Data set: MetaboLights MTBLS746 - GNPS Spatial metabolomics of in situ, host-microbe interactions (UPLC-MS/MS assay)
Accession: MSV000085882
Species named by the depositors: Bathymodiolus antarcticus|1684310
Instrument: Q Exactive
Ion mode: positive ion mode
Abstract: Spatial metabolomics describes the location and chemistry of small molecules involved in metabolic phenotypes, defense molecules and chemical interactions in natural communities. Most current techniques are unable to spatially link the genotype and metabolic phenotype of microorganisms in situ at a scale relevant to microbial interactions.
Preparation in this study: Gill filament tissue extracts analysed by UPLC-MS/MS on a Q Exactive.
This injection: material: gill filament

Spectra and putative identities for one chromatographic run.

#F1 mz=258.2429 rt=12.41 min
strong (>30%): 230.248 [C14H32NO+ loss of CO] 240.232 [C15H30NO+ loss of H2O] 258.243 [precursor]
medium (5-30%): 62.061 [C2H8NO+ loss of C13H24O] 104.107 [C5H14NO+ loss of C10H18O] 212.237 [C14H30N+ loss of CH2O2]
weak (<5%): 57.071 72.045
-> Ion C15H32NO2+, likely [M+H]+ of C15H31NO2; structure open. Likely class: Carboxylic acids and derivatives. Estimated probability 0.92.
Candidates for C15H31NO2 [M+H]+, with the chance of each: CCCCCCCCCCCCN(C=O)CCO (in silico) 0.20 | other 0.80

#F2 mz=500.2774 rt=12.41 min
strong (>30%): 67.055 [C5H7+] 79.055 [C6H7+] 81.071 [C6H9+] 86.097 91.055 [C7H7+] 93.070 [C7H9+] 95.086 [C7H11+] 105.070 [C8H9+] 107.086 [C8H11+] 117.070 [C9H9+] 119.086 [C9H11+] 121.101 [C9H13+] 129.055 [C6H9O3+] 131.086 [C10H11+] 133.101 [C10H13+] 145.101 [C11H13+] 359.258
medium (5-30%): 97.065 [C6H9O+] 109.102 [C8H13+] 135.117 [C10H15+] 159.117 [C12H15+] 201.164 [C15H21+]
-> [M+H]+ of LPE 20:5, C25H42NO7P (rule-based lipid annotation).

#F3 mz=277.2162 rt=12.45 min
strong (>30%): 57.071 [C4H9+] 67.055 [C5H7+] 67.954 69.071 [C5H9+] 81.070 [C6H9+ loss of C12H20O2] 93.070 [C7H9+ loss of C11H20O2] 95.086 [C7H11+ loss of C11H18O2] 105.070 [C8H9+ loss of C10H20O2] 107.086 [C8H11+ loss of C10H18O2] 109.102 [C8H13+ loss of C10H16O2] 119.086 [C9H11+ loss of C9H18O2] 121.101 [C9H13+ loss of C9H16O2] 133.101 [C10H13+ loss of C8H16O2] 147.117 [C11H15+ loss of C7H14O2] 149.024 161.096 [C11H13O+ loss of C7H16O] 175.112 [C12H15O+ loss of C6H14O] 175.148 [C13H19+ loss of C5H10O2] 179.107 [C11H15O2+ loss of C7H14] 193.122 [C12H17O2+ loss of C6H12] 235.169 277.216 [precursor]
-> Ion formula C18H29O2+; adduct and structure open. Estimated probability 1.00.

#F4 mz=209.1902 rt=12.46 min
strong (>30%): 69.071 95.086 [C7H11+ loss of C7H14O] 109.102 [C8H13+ loss of C6H12O] 135.117 [C10H15+ loss of C4H10O] 191.180 [C14H23+ loss of H2O] 209.190 [precursor]
medium (5-30%): 55.055 57.071 67.055 81.071 [C6H9+ loss of C8H16O] 83.086 [C6H11+ loss of C8H14O] 93.070 [C7H9+ loss of C7H16O] 97.065 [C6H9O+ loss of C8H16] 97.102 [C7H13+ loss of C7H12O] 99.081 [C6H11O+ loss of C8H14] 107.086 [C8H11+ loss of C6H14O] 111.117 [C8H15+ loss of C6H10O] 121.102 [C9H13+ loss of C5H12O] 123.117 [C9H15+ loss of C5H10O] 125.096 [C8H13O+ loss of C6H12] 149.133 [C11H17+ loss of C3H8O] 153.127 [C10H17O+ loss of C4H8]
-> C14H26O2, seen as [M+H-H2O]+: FA 14:1. Belongs to fatty acid.

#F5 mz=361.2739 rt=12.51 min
strong (>30%): 57.034 [C3H5O+] 67.055 [C5H7+] 69.071 [C5H9+] 79.055 [C6H7+] 81.071 [C6H9+] 91.055 [C7H7+] 93.070 [C7H9+] 95.086 [C7H11+] 105.070 [C8H9+] 107.086 [C8H11+] 119.086 [C9H11+] 121.102 [C9H13+] 129.055 [C6H9O3+] 133.101 [C10H13+]
medium (5-30%): 55.055 [C4H7+] 97.065 [C6H9O+] 109.102 [C8H13+] 117.070 [C9H9+] 131.086 [C10H11+] 135.117 [C10H15+] 147.117 [C11H15+] 203.180 [C15H23+ loss of C8H14O3]
-> Ion formula C23H37O3+; adduct and structure open. Estimated probability 1.00.

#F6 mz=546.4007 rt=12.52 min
strong (>30%): 71.086 [C5H11+] 89.060 133.086 291.232
medium (5-30%): 57.071 [C4H9+] 85.102 [C6H13+] 87.045 [C4H7O2+] 112.896 114.894 121.065 [C8H9O+] 147.081 [C10H11O+] 149.096 [C10H13O+] 165.091 [C10H13O2+] 177.112 209.117 [C12H17O3+] 247.206 [C17H27O+]
-> Ion C29H56NO8+, likely [M+NH4]+ of C29H52O8; structure open. Likely class: Phenol ethers. Estimated probability 0.98.
Candidates for C29H52O8 [M+NH4]+, with the chance of each: CCCCCCCCCc1ccc(OCCOCCOCCOCCOCCOCCOCCO)cc1 0.49 | CCCCCCC(C)(C)c1ccc(OCCOCCOCCOCCOCCOCCOCCO)cc1 0.06 | CCC(C)CCC(CC)c1ccc(OCCOCCOCCOCCOCCOCCOCCO)cc1 0.05 | CC(C)CCCCCCc1ccc(OCCOCCOCCOCCOCCOCCOCCO)cc1 0.03 | other 0.37

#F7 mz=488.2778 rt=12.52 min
strong (>30%): 67.055 [C5H7+] 79.055 [C6H7+] 81.071 [C6H9+] 91.055 [C7H7+] 93.070 [C7H9+] 95.086 [C7H11+] 105.070 [C8H9+] 119.086 [C9H11+] 129.055 [C6H9O3+] 133.101 [C10H13+] 189.164 [C14H21+] 347.258
medium (5-30%): 69.071 [C5H9+] 107.086 [C8H11+] 109.101 [C8H13+] 112.896 117.070 [C9H9+] 121.102 [C9H13+] 131.086 [C10H11+] 147.117 [C11H15+] 161.133 [C12H17+] 171.117 [C13H15+]
-> Fragments are those of a lysophosphatidylethanolamine. Mass fits LPE 19:4, C24H42NO7P, as [M+H]+.

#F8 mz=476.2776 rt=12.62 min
strong (>30%): 81.071 [C6H9+] 93.070 [C7H9+] 95.086 [C7H11+] 121.101 [C9H13+] 129.055 [C6H9O3+] 177.164 [C13H21+] 243.211 [C18H27+] 335.258
medium (5-30%): 57.071 [C4H9+] 67.055 [C5H7+] 69.071 [C5H9+] 79.055 [C6H7+] 83.086 [C6H11+] 86.097 97.065 [C6H9O+] 107.086 [C8H11+] 109.102 [C8H13+] 119.086 [C9H11+] 131.086 [C10H11+] 135.117 [C10H15+] 145.101 [C11H13+] 159.117 [C12H15+]
-> [M+H]+ of LPE 18:3, C23H42NO7P (rule-based lipid annotation).

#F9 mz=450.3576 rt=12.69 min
strong (>30%): 60.082 [C3H10N+] 69.071 [C5H9+] 81.071 [C6H9+] 85.029 [C4H5O2+] 95.086 [C7H11+] 109.102 [C8H13+] 112.896 450.358 [precursor]
medium (5-30%): 83.086 [C6H11+] 97.102 [C7H13+] 114.893 123.117 [C9H15+] 137.133 [C10H17+] 244.787
weak (<5%): 67.055 [C5H7+] 121.102 144.102 [C7H14NO2+] 149.133 163.148 177.164 227.128 [C12H19O4+] 241.142
-> Ion formula C27H48NO4+; adduct and structure open. Estimated probability 0.99.

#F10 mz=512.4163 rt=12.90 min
strong (>30%): 89.060 [C4H9O2+] 133.086 [C6H13O3+]
medium (5-30%): 112.896 177.112 [C8H17O4+]
weak (<5%): 87.045 114.894 327.201 451.162
-> Ion C26H58NO8+, likely [M+NH4]+ of C26H54O8; structure open. Likely class: Organooxygen compounds. Estimated probability 0.96.
Candidates for C26H54O8 [M+NH4]+, with the chance of each: Dodecylheptaglycol, CCCCCCCCCCCCOCCOCCOCCOCCOCCOCCOCCO 0.30 | CCCCCCCCCCC(C)OCCOCCOCCOCCOCCOCCOCCO (in silico) 0.05 | other 0.65

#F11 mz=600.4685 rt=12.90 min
strong (>30%): 89.060 [C4H9O2+] 133.086 [C6H13O3+]
medium (5-30%): 57.071 [C4H9+] 71.086 [C5H11+] 73.066 [C4H9O+] 85.102 [C6H13+] 112.896 117.091 [C6H13O2+] 177.112 [C8H17O4+]
weak (<5%): 87.045
-> [M+NH4]+ of Polidocanol (C30H62O10); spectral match. CCCCCCCCCCCCOCCOCCOCCOCCOCCOCCOCCOCCOCCO Branching and double-bond position are not determined by this spectrum. (Organooxygen compounds)

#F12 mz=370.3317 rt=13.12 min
strong (>30%): 370.332 [precursor]
medium (5-30%): 60.045 [C2H6NO+] 352.321
weak (<5%): 57.071 [C4H9+] 71.086 [C5H11+] 85.102 [C6H13+] 89.060 90.056 [C3H8NO2+] 91.058 112.896 121.065 [C8H9O+] 133.086 165.091 [C10H13O2+] 227.128 266.284 [C18H36N+ loss of C4H8O3] 285.010 296.295 304.300 [C21H38N+ loss of CH6O3] 334.310
-> Ion formula C22H44NO3+; adduct and structure open. Estimated probability 0.97.
